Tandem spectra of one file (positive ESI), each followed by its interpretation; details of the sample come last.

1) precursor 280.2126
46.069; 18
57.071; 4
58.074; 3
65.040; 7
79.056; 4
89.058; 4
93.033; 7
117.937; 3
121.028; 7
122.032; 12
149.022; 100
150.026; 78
No confident match or formula. RT 4.2 min.

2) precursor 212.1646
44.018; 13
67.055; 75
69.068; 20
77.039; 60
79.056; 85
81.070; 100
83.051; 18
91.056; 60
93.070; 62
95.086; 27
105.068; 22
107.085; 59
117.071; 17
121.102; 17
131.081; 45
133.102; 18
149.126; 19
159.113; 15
Ion formula C12H22NO2+; adduct and structure open. Confidence 1.00. RT 4.3 min.
Annotated peaks: 67.055 C5H7+; 77.039 C6H5+; 79.056 C6H7+; 81.070 C6H9+; 83.051 C5H7O+; 91.056 C7H7+; 93.070 C7H9+; 95.086 C7H11+; 107.085 C8H11+; 117.071 C9H9+ (C3H13NO2 lost); 121.102 C9H13+ (C3H9NO2 lost); 133.102 C10H13+ (C2H9NO2 lost)

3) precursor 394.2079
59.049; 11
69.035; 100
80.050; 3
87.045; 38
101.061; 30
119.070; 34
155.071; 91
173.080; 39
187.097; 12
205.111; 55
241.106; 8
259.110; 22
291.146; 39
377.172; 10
Ion formula C17H32NO9+; adduct and structure open. Confidence 0.97. RT 4.3 min.
Annotated peaks: 59.049 C3H7O+; 69.035 C4H5O+; 87.045 C4H7O2+; 101.061 C5H9O2+; 119.070 C5H11O3+; 155.071 C8H11O3+; 173.080 C8H13O4+; 187.097 C9H15O4+; 291.146 C13H23O7+

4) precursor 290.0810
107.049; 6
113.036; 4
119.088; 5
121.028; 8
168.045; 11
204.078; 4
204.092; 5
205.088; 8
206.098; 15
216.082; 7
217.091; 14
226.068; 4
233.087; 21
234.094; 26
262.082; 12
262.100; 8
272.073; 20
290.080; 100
Ion C18H12NO3+, likely [M+H]+ of C18H11NO3; structure open. Confidence 0.93. RT 4.4 min.
Annotated peaks: 121.028 C7H5O2+; 168.045 C11H6NO+; 206.098 C15H12N+ (C3O3 lost); 216.082 C16H10N+ (C2H2O3 lost); 234.094 C16H12NO+ (C2O2 lost); 272.073 C18H10NO2+ (H2O lost); 290.080 precursor
Chance of each structure for C18H11NO3 [M+H]+: 21% O=C1C(=O)c2c([nH]c3ccccc23)C1=Cc1ccc(O)cc1; 3% 6-hydroxy-4-(1H-indol-3-yl)naphthalene-1,2-dione, O=C1C=C(c2c[nH]c3ccccc23)c2cc(O)ccc2C1=O; 76% other

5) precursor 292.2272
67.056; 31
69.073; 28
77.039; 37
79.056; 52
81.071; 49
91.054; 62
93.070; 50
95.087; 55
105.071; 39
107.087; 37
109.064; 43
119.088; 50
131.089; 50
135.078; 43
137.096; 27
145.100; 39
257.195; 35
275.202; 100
Ion formula C18H30NO2+; adduct and structure open. Confidence 0.97. RT 4.5 min.
Annotated peaks: 67.056 C5H7+; 77.039 C6H5+; 79.056 C6H7+; 81.071 C6H9+; 91.054 C7H7+; 93.070 C7H9+; 95.087 C7H11+; 105.071 C8H9+; 107.087 C8H11+; 109.064 C7H9O+; 137.096 C9H13O+; 145.100 C11H13+; 275.202 C18H27O2+ (NH3 lost)

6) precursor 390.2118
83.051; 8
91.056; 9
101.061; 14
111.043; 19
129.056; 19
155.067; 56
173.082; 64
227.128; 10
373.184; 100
Ion C18H32NO8+, likely [M+NH4]+ of C18H28O8; structure open. Likely class: Carboxylic acids and derivatives. Confidence 0.99. RT 4.7 min.
Annotated peaks: 83.051 C5H7O+; 91.056 C7H7+; 101.061 C5H9O2+; 111.043 C6H7O2+; 129.056 C6H9O3+; 173.082 C8H13O4+; 227.128 C12H19O4+; 373.184 C18H29O8+ (NH3 lost)
Chance of each structure for C18H28O8 [M+NH4]+: 11% O=C1CCCCC(=O)OCCOC(=O)CCCCC(=O)OCCCCO1 (in silico); 89% other

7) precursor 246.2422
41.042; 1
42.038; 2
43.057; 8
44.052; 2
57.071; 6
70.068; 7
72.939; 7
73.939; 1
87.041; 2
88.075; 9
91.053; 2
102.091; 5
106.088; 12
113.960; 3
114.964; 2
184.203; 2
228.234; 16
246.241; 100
Ion formula C14H32NO2+; adduct and structure open. Confidence 1.00. RT 4.8 min.
Annotated peaks: 57.071 C4H9+; 228.234 C14H30NO+ (H2O lost); 246.241 precursor

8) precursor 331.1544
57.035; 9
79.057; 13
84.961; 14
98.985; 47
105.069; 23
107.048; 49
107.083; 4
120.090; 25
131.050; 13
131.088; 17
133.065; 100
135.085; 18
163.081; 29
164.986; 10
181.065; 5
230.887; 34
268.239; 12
Ion formula C19H23O5+; adduct and structure open. Confidence 0.96. RT 4.8 min.
Annotated peaks: 57.035 C3H5O+; 105.069 C8H9+; 107.048 C7H7O+; 131.050 C9H7O+; 131.088 C10H11+; 133.065 C9H9O+; 181.065 C13H9O+

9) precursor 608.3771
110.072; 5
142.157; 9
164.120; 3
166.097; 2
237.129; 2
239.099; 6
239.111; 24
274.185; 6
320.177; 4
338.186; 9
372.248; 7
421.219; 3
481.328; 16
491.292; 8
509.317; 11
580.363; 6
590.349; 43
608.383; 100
No annotation. RT 4.9 min.

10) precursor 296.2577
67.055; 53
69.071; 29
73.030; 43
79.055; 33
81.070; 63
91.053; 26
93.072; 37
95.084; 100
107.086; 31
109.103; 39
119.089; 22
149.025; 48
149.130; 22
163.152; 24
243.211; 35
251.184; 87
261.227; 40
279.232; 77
Ion formula C18H34NO2+; adduct and structure open. Confidence 0.99. RT 5.0 min.
Annotated peaks: 67.055 C5H7+; 69.071 C5H9+; 73.030 C3H5O2+; 79.055 C6H7+; 81.070 C6H9+; 91.053 C7H7+; 93.072 C7H9+; 95.084 C7H11+; 107.086 C8H11+; 109.103 C8H13+; 243.211 C18H27+ (2 H2O + NH3 lost); 279.232 C18H31O2+ (NH3 lost)

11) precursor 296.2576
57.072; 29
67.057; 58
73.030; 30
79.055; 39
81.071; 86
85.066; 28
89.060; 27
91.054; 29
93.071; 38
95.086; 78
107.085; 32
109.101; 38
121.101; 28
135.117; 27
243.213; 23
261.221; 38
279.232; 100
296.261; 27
Ion formula C18H34NO2+; adduct and structure open. Confidence 0.98. RT 5.0 min.
Annotated peaks: 57.072 C4H9+; 73.030 C3H5O2+; 79.055 C6H7+; 81.071 C6H9+; 85.066 C5H9O+; 91.054 C7H7+; 93.071 C7H9+; 95.086 C7H11+; 107.085 C8H11+; 109.101 C8H13+; 121.101 C9H13+; 135.117 C10H15+; 243.213 C18H27+ (2 H2O + NH3 lost); 261.221 C18H29O+ (H2O + NH3 lost); 279.232 C18H31O2+ (NH3 lost); 296.261 precursor

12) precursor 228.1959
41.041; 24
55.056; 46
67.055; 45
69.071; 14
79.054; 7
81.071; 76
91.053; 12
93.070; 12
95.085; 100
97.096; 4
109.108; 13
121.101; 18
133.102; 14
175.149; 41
Ion formula C13H26NO2+; adduct and structure open. Confidence 0.98. RT 5.1 min.
Annotated peaks: 55.056 C4H7+; 67.055 C5H7+; 69.071 C5H9+; 79.054 C6H7+; 81.071 C6H9+; 91.053 C7H7+; 93.070 C7H9+; 95.085 C7H11+; 121.101 C9H13+; 133.102 C10H13+ (C3H13NO2 lost); 175.149 C13H19+ (2 H2O + NH3 lost)

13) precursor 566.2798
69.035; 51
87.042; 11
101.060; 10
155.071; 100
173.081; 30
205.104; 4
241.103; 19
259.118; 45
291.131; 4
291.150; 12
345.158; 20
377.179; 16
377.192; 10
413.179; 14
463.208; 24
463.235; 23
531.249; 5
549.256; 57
Ion formula C25H44NO13+; adduct and structure open. Confidence 0.94. RT 5.1 min.
Annotated peaks: 69.035 C4H5O+; 101.060 C5H9O2+; 155.071 C8H11O3+; 173.081 C8H13O4+; 205.104 C16H13+; 241.103 C19H13+; 259.118 C12H19O6+; 345.158 C16H25O8+; 377.179 C17H29O9+; 463.235 C18H39O13+; 531.249 C25H39O12+ (H2O + NH3 lost); 549.256 C25H41O13+ (NH3 lost)

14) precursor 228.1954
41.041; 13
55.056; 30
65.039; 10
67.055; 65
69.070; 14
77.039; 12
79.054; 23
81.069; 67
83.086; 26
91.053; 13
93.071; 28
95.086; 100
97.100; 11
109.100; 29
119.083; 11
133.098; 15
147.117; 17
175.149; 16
Ion formula C13H26NO2+; adduct and structure open. Confidence 1.00. RT 5.1 min.
Annotated peaks: 55.056 C4H7+; 65.039 C5H5+; 67.055 C5H7+; 69.070 C5H9+; 77.039 C6H5+; 79.054 C6H7+; 81.069 C6H9+; 83.086 C6H11+; 91.053 C7H7+; 93.071 C7H9+; 95.086 C7H11+; 97.100 C7H13+; 109.100 C8H13+; 147.117 C11H15+ (C2H11NO2 lost); 175.149 C13H19+ (2 H2O + NH3 lost)

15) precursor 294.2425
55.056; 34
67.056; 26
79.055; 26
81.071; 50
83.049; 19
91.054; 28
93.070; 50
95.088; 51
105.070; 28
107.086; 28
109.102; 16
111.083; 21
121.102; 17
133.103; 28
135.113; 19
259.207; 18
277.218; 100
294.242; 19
Ion formula C18H32NO2+; adduct and structure open. Confidence 0.97. RT 5.2 min.
Annotated peaks: 55.056 C4H7+; 79.055 C6H7+; 81.071 C6H9+; 83.049 C5H7O+; 91.054 C7H7+; 93.070 C7H9+; 95.088 C7H11+; 105.070 C8H9+; 107.086 C8H11+; 109.102 C8H13+; 111.083 C7H11O+; 121.102 C9H13+; 133.103 C10H13+; 259.207 C18H27O+ (H2O + NH3 lost); 277.218 C18H29O2+ (NH3 lost); 294.242 precursor

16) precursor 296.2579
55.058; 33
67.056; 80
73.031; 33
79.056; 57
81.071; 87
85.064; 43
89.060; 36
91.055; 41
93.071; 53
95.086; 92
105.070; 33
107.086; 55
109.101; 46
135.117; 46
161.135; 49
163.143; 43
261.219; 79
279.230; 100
Ion formula C18H34NO2+; adduct and structure open. Confidence 0.98. RT 5.3 min.
Annotated peaks: 79.056 C6H7+; 81.071 C6H9+; 85.064 C5H9O+; 91.055 C7H7+; 93.071 C7H9+; 95.086 C7H11+; 105.070 C8H9+; 107.086 C8H11+; 109.101 C8H13+; 135.117 C10H15+; 279.230 C18H31O2+ (NH3 lost)

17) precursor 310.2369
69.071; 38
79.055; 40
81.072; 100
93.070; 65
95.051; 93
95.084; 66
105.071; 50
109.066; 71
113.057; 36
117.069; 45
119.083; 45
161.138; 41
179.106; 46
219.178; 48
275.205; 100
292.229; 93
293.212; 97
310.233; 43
Ion formula C18H32NO3+; adduct and structure open. Confidence 0.94. RT 5.3 min.
Annotated peaks: 69.071 C5H9+; 79.055 C6H7+; 81.072 C6H9+; 93.070 C7H9+; 95.051 C6H7O+; 95.084 C7H11+; 105.071 C8H9+; 109.066 C7H9O+; 117.069 C9H9+; 179.106 C11H15O2+; 292.229 C18H30NO2+ (H2O lost); 293.212 C18H29O3+ (NH3 lost)

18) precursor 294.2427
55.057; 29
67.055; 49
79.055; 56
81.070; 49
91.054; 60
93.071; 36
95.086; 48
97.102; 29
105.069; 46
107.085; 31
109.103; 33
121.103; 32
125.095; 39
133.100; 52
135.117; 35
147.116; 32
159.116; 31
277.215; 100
Ion formula C18H32NO2+; adduct and structure open. Confidence 0.96. RT 5.3 min.
Annotated peaks: 67.055 C5H7+; 79.055 C6H7+; 81.070 C6H9+; 91.054 C7H7+; 93.071 C7H9+; 95.086 C7H11+; 97.102 C7H13+; 105.069 C8H9+; 107.085 C8H11+; 109.103 C8H13+; 121.103 C9H13+; 125.095 C8H13O+; 133.100 C10H13+; 135.117 C10H15+; 147.116 C11H15+; 159.116 C12H15+; 277.215 C18H29O2+ (NH3 lost)

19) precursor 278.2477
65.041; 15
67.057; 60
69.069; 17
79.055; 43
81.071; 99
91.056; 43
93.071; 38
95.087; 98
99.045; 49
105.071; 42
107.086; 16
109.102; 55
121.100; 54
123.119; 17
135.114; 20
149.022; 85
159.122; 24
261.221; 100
Ion formula C18H32NO+; adduct and structure open. Confidence 0.98. RT 5.3 min.
Annotated peaks: 69.069 C5H9+; 79.055 C6H7+; 81.071 C6H9+; 91.056 C7H7+; 93.071 C7H9+; 95.087 C7H11+; 105.071 C8H9+; 107.086 C8H11+; 109.102 C8H13+; 121.100 C9H13+; 261.221 C18H29O+ (NH3 lost)

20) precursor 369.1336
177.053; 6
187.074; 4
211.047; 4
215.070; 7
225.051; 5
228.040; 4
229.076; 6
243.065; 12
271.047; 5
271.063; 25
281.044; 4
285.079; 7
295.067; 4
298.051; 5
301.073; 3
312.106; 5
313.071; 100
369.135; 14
Ion C21H21O6+, likely [M+H]+ of C21H20O6; structure open. Confidence 0.95. RT 5.3 min.
Annotated peaks: 177.053 C10H9O3+; 215.070 C13H11O3+; 243.065 C14H11O4+; 271.063 C15H11O5+ (C6H10O lost); 285.079 C16H13O5+ (C5H8O lost); 313.071 C17H13O6+ (C4H8 lost); 369.135 precursor
Chance of each structure for C21H20O6 [M+H]+: 29% Glycycoumarin, COc1c(CC=C(C)C)c(O)cc2oc(=O)c(-c3ccc(O)cc3O)cc12; 8% Glicoricone, COc1c(CC=C(C)C)c(O)cc(O)c1-c1coc2cc(O)ccc2c1=O; 6% 7-O-Methylluteone, COc1cc2occ(-c3ccc(O)cc3O)c(=O)c2c(O)c1CC=C(C)C; 5% COc1cc(O)c(CC=C(C)C)c(O)c1-c1coc2cc(O)ccc2c1=O (in silico); 4% COc1cc(-c2coc3c(CC=C(C)C)c(O)ccc3c2=O)c(O)cc1O (in silico); 48% other

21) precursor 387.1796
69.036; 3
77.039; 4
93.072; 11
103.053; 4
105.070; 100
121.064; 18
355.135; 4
Ion C22H27O6+, likely [M+H]+ of C22H26O6; structure open. Confidence 0.91. RT 5.4 min.
Annotated peaks: 93.072 C7H9+; 105.070 C8H9+; 121.064 C8H9O+
Chance of each structure for C22H26O6 [M+H]+: 51% Cc1ccc(C2OC3COC(c4ccc(C)cc4)OC3C(C(O)CO)O2)cc1; 5% Cc1ccc(C2OCC(C3OC(c4ccc(C)cc4)OC3C(O)CO)O2)cc1; 4% Cc1ccc(C2OCC(C(O)C(O)C3COC(c4ccc(C)cc4)O3)O2)cc1; 40% other

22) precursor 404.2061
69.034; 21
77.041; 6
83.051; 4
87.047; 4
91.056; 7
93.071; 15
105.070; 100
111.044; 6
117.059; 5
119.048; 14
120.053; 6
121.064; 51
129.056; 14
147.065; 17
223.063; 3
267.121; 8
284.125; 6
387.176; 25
Ion C22H30NO6+, likely [M+NH4]+ of C22H26O6; structure open. Confidence 0.96. RT 5.4 min.
Annotated peaks: 69.034 C4H5O+; 91.056 C7H7+; 93.071 C7H9+; 105.070 C8H9+; 111.044 C6H7O2+; 119.048 C8H7O+; 121.064 C8H9O+; 129.056 C6H9O3+; 147.065 C6H11O4+; 267.121 C14H19O5+
Chance of each structure for C22H26O6 [M+NH4]+: 38% Cc1ccc(C2OC3COC(c4ccc(C)cc4)OC3C(C(O)CO)O2)cc1; 6% Cc1cccc(C2OC3COC(c4cccc(C)c4)OC3C(C(O)CO)O2)c1; 5% Cc1ccccc1C1OC2COC(c3ccccc3C)OC2C(C(O)CO)O1; 4% Cc1ccc(C2OCC(C3OC(c4ccc(C)cc4)OC3C(O)CO)O2)cc1; 47% other

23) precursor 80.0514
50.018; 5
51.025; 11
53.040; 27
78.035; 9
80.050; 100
Ion formula C5H6N+; adduct and structure open. Confidence 0.91. RT 5.5 min.
Annotated peaks: 51.025 C4H3+ (CH3N lost); 53.040 C4H5+ (HCN lost); 80.050 precursor

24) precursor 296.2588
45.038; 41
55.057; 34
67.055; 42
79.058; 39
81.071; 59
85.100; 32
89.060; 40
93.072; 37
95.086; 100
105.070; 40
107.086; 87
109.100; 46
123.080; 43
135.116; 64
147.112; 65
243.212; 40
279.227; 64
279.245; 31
Ion formula C18H34NO2+; adduct and structure open. Confidence 0.98. RT 5.5 min.
Annotated peaks: 67.055 C5H7+; 81.071 C6H9+; 85.100 C6H13+; 93.072 C7H9+; 95.086 C7H11+; 105.070 C8H9+; 107.086 C8H11+; 109.100 C8H13+; 123.080 C8H11O+; 135.116 C10H15+; 243.212 C18H27+ (2 H2O + NH3 lost)

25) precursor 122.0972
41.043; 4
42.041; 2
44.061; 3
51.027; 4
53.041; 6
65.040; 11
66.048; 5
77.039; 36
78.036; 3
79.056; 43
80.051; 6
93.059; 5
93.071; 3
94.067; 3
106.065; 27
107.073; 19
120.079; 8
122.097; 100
Ion formula C8H12N+; adduct and structure open. Likely class: Pyridines and derivatives. Confidence 1.00. RT 5.5 min.
Annotated peaks: 53.041 C4H5+ (C4H7N lost); 65.040 C5H5+ (C3H7N lost); 77.039 C6H5+ (C2H7N lost); 78.036 C5H4N+ (C3H8 lost); 79.056 C6H7+ (C2H5N lost); 80.051 C5H6N+ (C3H6 lost); 93.071 C7H9+ (CH3N lost); 94.067 C6H8N+ (C2H4 lost); 106.065 C7H8N+ (CH4 lost); 122.097 precursor

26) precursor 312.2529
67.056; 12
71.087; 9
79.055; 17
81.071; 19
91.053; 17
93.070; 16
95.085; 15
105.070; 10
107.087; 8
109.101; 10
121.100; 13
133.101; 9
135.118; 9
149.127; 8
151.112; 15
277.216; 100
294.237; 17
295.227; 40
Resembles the [M+NH4]+ spectrum of 5-(1,2,4a,5-tetramethyl-7-oxo-3,4,8,8a-tetrahydro-2H-naphthalen-1-yl)-3-methylpentanoic acid (CC1=CC(=O)CC2C1(C)CCC(C)C2(C)CCC(C)CC(=O)O, m/z 338.2690); the precursor differs by -C2H2. 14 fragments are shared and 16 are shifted. That gives C18H30O3 ([M+NH4]+). The link is tentative. RT 5.6 min.
Annotated peaks: 67.056 C5H7+; 79.055 C6H7+; 81.071 C6H9+; 91.053 C7H7+; 93.070 C7H9+; 95.085 C7H11+; 105.070 C8H9+; 107.087 C8H11+; 109.101 C8H13+; 121.100 C9H13+; 133.101 C10H13+; 135.118 C10H15+; 151.112 C10H15O+; 277.216 C18H29O2+ (H2O + NH3 lost); 295.227 C18H31O3+ (NH3 lost)

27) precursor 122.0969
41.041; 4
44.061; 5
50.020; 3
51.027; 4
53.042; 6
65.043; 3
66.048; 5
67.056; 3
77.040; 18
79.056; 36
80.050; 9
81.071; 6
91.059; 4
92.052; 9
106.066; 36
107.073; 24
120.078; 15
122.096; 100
Ion formula C8H12N+; adduct and structure open. Confidence 1.00. RT 5.6 min.
Annotated peaks: 77.040 C6H5+ (C2H7N lost); 79.056 C6H7+ (C2H5N lost); 80.050 C5H6N+ (C3H6 lost); 81.071 C6H9+ (C2H3N lost); 106.066 C7H8N+ (CH4 lost); 122.096 precursor

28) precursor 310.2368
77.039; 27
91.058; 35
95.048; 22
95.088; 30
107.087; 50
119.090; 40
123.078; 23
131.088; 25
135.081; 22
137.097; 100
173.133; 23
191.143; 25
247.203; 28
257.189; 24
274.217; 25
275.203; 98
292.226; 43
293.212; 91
Ion formula C18H32NO3+; adduct and structure open. Confidence 0.99. RT 5.6 min.
Annotated peaks: 77.039 C6H5+; 95.048 C6H7O+; 95.088 C7H11+; 107.087 C8H11+; 131.088 C10H11+; 135.081 C9H11O+; 137.097 C9H13O+; 191.143 C13H19O+; 257.189 C18H25O+ (2 H2O + NH3 lost); 274.217 C18H28NO+ (2 H2O lost); 275.203 C18H27O2+ (H2O + NH3 lost); 292.226 C18H30NO2+ (H2O lost); 293.212 C18H29O3+ (NH3 lost)

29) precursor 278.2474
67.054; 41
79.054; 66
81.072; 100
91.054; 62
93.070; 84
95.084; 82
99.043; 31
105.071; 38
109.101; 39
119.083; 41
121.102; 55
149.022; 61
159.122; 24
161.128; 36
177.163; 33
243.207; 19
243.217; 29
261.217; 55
Ion formula C18H32NO+; adduct and structure open. Confidence 0.99. RT 5.6 min.
Annotated peaks: 67.054 C5H7+; 79.054 C6H7+; 81.072 C6H9+; 91.054 C7H7+; 93.070 C7H9+; 105.071 C8H9+; 109.101 C8H13+; 121.102 C9H13+; 177.163 C13H21+

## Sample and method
MS platform: TripleTOF 5600
Run type: pooled QC
Method: positive mode, TripleTOF 5600
Project: Nitrogen deposition soil samples
